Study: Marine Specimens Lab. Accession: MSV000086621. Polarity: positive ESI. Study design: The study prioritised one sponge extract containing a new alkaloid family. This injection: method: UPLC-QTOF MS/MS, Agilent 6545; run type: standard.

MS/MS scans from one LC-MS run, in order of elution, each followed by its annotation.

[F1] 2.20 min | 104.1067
{"masses": [58.0652,59.0678,56.0507,74.9189,65.0410,51.0233,88.9354,60.9851], "heights": [999,369,291,231,195,191,44,36], "annotation": ["C3H8N+ loss of C2H6O","","C3H6N+ loss of C2H8O","","","","",""]}
Call: Composition C5H14NO+; not identified further. Likely class: Organonitrogen compounds.

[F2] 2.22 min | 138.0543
{"masses": [51.0214,93.0572,53.0385,65.0389,94.0659,78.0319,79.0401,60.9497,66.0459,80.0487,52.0296,66.0327,67.0423,77.0252,92.0493,67.0548,81.9335,95.0677,60.9858,50.0134,59.9533,55.9375], "heights": [999,795,783,727,531,524,397,392,341,308,289,263,239,220,218,211,140,136,110,94,40,24], "annotation": ["C4H3+ loss of C3H5NO2","","C4H5+ loss of C3H3NO2","C5H5+ loss of C2H3NO2","C6H8N+ loss of CO2","","","","","C5H6N+ loss of C2H2O2","","C4H4N+ loss of C3H4O2","","","C6H6N+ loss of CH2O2","C5H7+ loss of C2HNO2","","","","","",""]}
Call: Composition C7H8NO2+; not identified further. Likely class: Pyridines and derivatives.

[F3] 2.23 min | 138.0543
{"masses": [79.0404,78.0332,65.0385,92.0489,52.0298,53.0392,66.0340,55.9345,104.9603,59.9526,60.9871,93.0558,67.0512,67.0418,63.0231,94.0637,89.9852,82.0644,122.0787,51.0227,76.9265,54.0402], "heights": [999,848,572,503,488,410,409,189,149,130,129,127,126,120,115,106,77,70,59,52,25,23], "annotation": ["","C5H4N+ loss of C2H4O2","C5H5+ loss of C2H3NO2","C6H6N+ loss of CH2O2","","C4H5+ loss of C3H3NO2","C4H4N+ loss of C3H4O2","","","","","","","","C5H3+ loss of C2H5NO2","C6H8N+ loss of CO2","","C5H8N+ loss of C2O2","","C4H3+ loss of C3H5NO2","",""]}
Call: Composition C7H8NO2+; not identified further. Likely class: Pyridines and derivatives.

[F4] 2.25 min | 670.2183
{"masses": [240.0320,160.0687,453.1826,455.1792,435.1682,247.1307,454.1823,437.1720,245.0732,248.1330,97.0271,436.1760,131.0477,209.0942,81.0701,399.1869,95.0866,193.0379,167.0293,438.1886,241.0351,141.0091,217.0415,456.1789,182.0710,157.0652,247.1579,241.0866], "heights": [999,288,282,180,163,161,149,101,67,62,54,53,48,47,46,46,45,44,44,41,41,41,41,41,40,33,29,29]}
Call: Unassigned.

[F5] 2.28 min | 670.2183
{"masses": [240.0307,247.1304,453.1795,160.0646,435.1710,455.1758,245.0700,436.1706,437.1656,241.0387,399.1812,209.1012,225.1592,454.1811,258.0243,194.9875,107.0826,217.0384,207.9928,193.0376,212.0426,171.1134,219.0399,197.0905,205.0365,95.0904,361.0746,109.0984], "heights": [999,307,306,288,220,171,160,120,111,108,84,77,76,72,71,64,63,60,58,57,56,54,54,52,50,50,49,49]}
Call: Not annotated.

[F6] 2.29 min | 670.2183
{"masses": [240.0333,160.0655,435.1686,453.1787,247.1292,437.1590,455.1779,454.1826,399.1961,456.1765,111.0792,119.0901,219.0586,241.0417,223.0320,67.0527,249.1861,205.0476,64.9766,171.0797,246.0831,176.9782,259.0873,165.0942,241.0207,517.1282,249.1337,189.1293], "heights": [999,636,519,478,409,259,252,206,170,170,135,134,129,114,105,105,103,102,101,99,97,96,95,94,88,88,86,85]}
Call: No confident match or formula.

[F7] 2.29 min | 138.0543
{"masses": [65.0382,53.0383,79.0403,51.0239,93.0584,92.0501,52.0300,78.0333,68.0583,66.0345,80.0473,94.0645,62.9823,77.0427,55.9326,60.9860,115.0539,95.0698,67.0437,81.9345,50.0145], "heights": [999,677,627,578,536,401,359,359,308,304,278,249,247,193,185,172,153,114,107,100,59], "annotation": ["C5H5+ loss of C2H3NO2","C4H5+ loss of C3H3NO2","","C4H3+ loss of C3H5NO2","","C6H6N+ loss of CH2O2","","C5H4N+ loss of C2H4O2","","C4H4N+ loss of C3H4O2","","","","","","","","","","",""]}
Call: Composition C7H8NO2+; not identified further. Likely class: Pyridines and derivatives.

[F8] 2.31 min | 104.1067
{"masses": [58.0659,60.0823,51.0229,74.9216,54.0353,91.9259,77.0399,87.9310,71.0718], "heights": [999,242,201,197,98,88,36,30,20], "annotation": ["C3H8N+ loss of C2H6O","","","","","","","",""]}
Call: Composition C5H14NO+; not identified further. Likely class: Organonitrogen compounds.

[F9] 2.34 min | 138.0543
{"masses": [51.0239,53.0412,66.0396,78.0336,65.0396,93.0565,79.0420,94.0643,81.9350,50.0146,92.0504,67.0503,52.0309,106.0664,60.9479,77.0309,81.0486,55.9331,68.0461,77.0407,71.9520,97.0759,80.0457,93.8648], "heights": [999,632,552,535,532,492,453,384,296,293,290,240,227,199,192,136,131,120,118,116,94,81,49,11], "annotation": ["C4H3+ loss of C3H5NO2","","","C5H4N+ loss of C2H4O2","C5H5+ loss of C2H3NO2","","","C6H8N+ loss of CO2","","","C6H6N+ loss of CH2O2","","","","","","","","","","","","",""]}
Call: Composition C7H8NO2+; not identified further. Likely class: Pyridines and derivatives.

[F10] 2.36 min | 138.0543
{"masses": [65.0378,52.0304,51.0225,92.0485,93.0555,78.0334,79.0408,66.0362,94.0678,80.0488,89.0384,52.0166,67.0517,55.9355,53.0352,63.0221,60.9882,66.9583,81.9361,55.9936], "heights": [999,663,545,447,403,370,348,327,242,206,192,181,155,137,96,95,71,51,22,16], "annotation": ["C5H5+ loss of C2H3NO2","","C4H3+ loss of C3H5NO2","C6H6N+ loss of CH2O2","","C5H4N+ loss of C2H4O2","","","","C5H6N+ loss of C2H2O2","","C3H2N+ loss of C4H6O2","","","","C5H3+ loss of C2H5NO2","","","",""]}
Call: Composition C7H8NO2+; not identified further. Likely class: Pyridines and derivatives.

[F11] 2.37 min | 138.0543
{"masses": [65.0384,66.0326,79.0416,78.0333,51.0239,53.0408,52.0315,93.0550,60.9498,67.0416,92.0518,75.0201,52.0172,94.0624,81.0477,92.1166,55.9333,50.0173], "heights": [999,989,982,866,859,638,587,500,440,333,330,224,161,155,153,143,127,71], "annotation": ["C5H5+ loss of C2H3NO2","C4H4N+ loss of C3H4O2","","C5H4N+ loss of C2H4O2","C4H3+ loss of C3H5NO2","","","","","","","","C3H2N+ loss of C4H6O2","","","","",""]}
Call: Composition C7H8NO2+; not identified further. Likely class: Pyridines and derivatives.

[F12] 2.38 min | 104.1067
{"masses": [58.0647,74.9210,60.0804,77.0382,56.0496,51.0234,75.9292,62.9874], "heights": [999,313,194,120,94,80,52,33], "annotation": ["C3H8N+ loss of C2H6O","","C3H10N+ loss of C2H4O","","C3H6N+ loss of C2H8O","","",""]}
Call: Composition C5H14NO+; not identified further. Likely class: Organonitrogen compounds.

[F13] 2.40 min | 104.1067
{"masses": [58.0656,91.9241,74.9198,87.9297,60.0813,100.9364,51.0234,59.0678], "heights": [999,244,219,218,209,99,63,24], "annotation": ["C3H8N+ loss of C2H6O","","","","C3H10N+ loss of C2H4O","","",""]}
Call: Composition C5H14NO+; not identified further.

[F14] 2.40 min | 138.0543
{"masses": [78.0332,79.0430,92.0495,52.0295,65.0387,51.0223,60.9508,93.0543,66.0322,94.0619,67.0388,53.0392,126.0213,97.0772,58.9519,94.9867,91.0401,83.0715,55.9331,69.0312,80.0514,68.0549], "heights": [999,914,890,852,852,712,494,427,315,278,259,243,235,206,193,193,170,164,150,123,91,54], "annotation": ["C5H4N+ loss of C2H4O2","","C6H6N+ loss of CH2O2","","C5H5+ loss of C2H3NO2","C4H3+ loss of C3H5NO2","","","","","","C4H5+ loss of C3H3NO2","","","","","","","","","",""]}
Call: Composition C7H8NO2+; not identified further.

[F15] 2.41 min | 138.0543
{"masses": [65.0399,78.0329,94.0645,53.0413,55.9365,52.0296,66.0325,66.0490,67.0528,60.9861,93.0555,51.0238,67.0432,92.0504,60.9513,81.9429,79.0401,54.0346,77.0397,93.0825,54.0436,80.0488,76.9638], "heights": [999,721,687,605,605,582,510,472,433,414,412,331,327,307,261,240,220,203,187,149,80,76,62], "annotation": ["C5H5+ loss of C2H3NO2","C5H4N+ loss of C2H4O2","C6H8N+ loss of CO2","","","","C4H4N+ loss of C3H4O2","","C5H7+ loss of C2HNO2","","","C4H3+ loss of C3H5NO2","","C6H6N+ loss of CH2O2","","","","C3H4N+ loss of C4H4O2","C6H5+ loss of CH3NO2","","","C5H6N+ loss of C2H2O2",""]}
Call: Composition C7H8NO2+; not identified further. Likely class: Pyridines and derivatives.

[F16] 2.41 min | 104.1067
{"masses": [58.0655,51.0232,60.0814,89.0373,87.9277,50.0143], "heights": [999,128,120,99,52,33], "annotation": ["C3H8N+ loss of C2H6O","","C3H10N+ loss of C2H4O","","",""]}
Call: Composition C5H14NO+; not identified further. Likely class: Organonitrogen compounds.

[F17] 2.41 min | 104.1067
{"masses": [58.0637,74.9196,60.0800,51.0212,91.9202,50.9882,58.9644,91.9302], "heights": [999,421,245,128,86,69,43,17], "annotation": ["C3H8N+ loss of C2H6O","","C3H10N+ loss of C2H4O","","","","",""]}
Call: Composition C5H14NO+; not identified further. Likely class: Organonitrogen compounds.

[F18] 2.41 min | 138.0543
{"masses": [79.0416,65.0383,52.0303,66.0335,60.9507,53.0379,92.0483,78.0334,95.0370,94.0646,93.0559,67.0528,50.0136,51.0216,82.0614,66.0456,60.9877,55.0163,56.9659,76.0179,59.9558,59.9293,64.9675,77.0357,55.9350], "heights": [999,969,629,491,357,330,329,320,298,291,238,235,234,214,213,202,150,144,127,117,96,92,89,61,26], "annotation": ["","C5H5+ loss of C2H3NO2","","C4H4N+ loss of C3H4O2","","C4H5+ loss of C3H3NO2","C6H6N+ loss of CH2O2","C5H4N+ loss of C2H4O2","","C6H8N+ loss of CO2","","C5H7+ loss of C2HNO2","","C4H3+ loss of C3H5NO2","","","","C3H3O+ loss of C4H5NO","","","","","","",""]}
Call: Composition C7H8NO2+; not identified further. Likely class: Pyridines and derivatives.

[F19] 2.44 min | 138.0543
{"masses": [65.0382,52.0305,94.0638,53.0388,78.0333,92.0479,79.0409,93.0554,66.0454,60.9857,60.9492,53.0246,55.9327,51.0243,66.0317,77.0349,81.9372,54.0424,76.9666,67.0430,50.0163,78.9575,59.9527,80.0517,111.8877], "heights": [999,826,818,776,755,674,567,493,414,414,296,282,248,241,215,187,162,153,137,129,119,108,89,84,77], "annotation": ["C5H5+ loss of C2H3NO2","","C6H8N+ loss of CO2","C4H5+ loss of C3H3NO2","C5H4N+ loss of C2H4O2","C6H6N+ loss of CH2O2","","","","","","","","C4H3+ loss of C3H5NO2","","","","","","","","","","",""]}
Call: Composition C7H8NO2+; not identified further. Likely class: Pyridines and derivatives.

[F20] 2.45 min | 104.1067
{"masses": [58.0651,56.0508,74.9212,60.0808,59.0721,65.0385], "heights": [999,169,157,144,135,25], "annotation": ["C3H8N+ loss of C2H6O","C3H6N+ loss of C2H8O","","C3H10N+ loss of C2H4O","",""]}
Call: Composition C5H14NO+; not identified further.
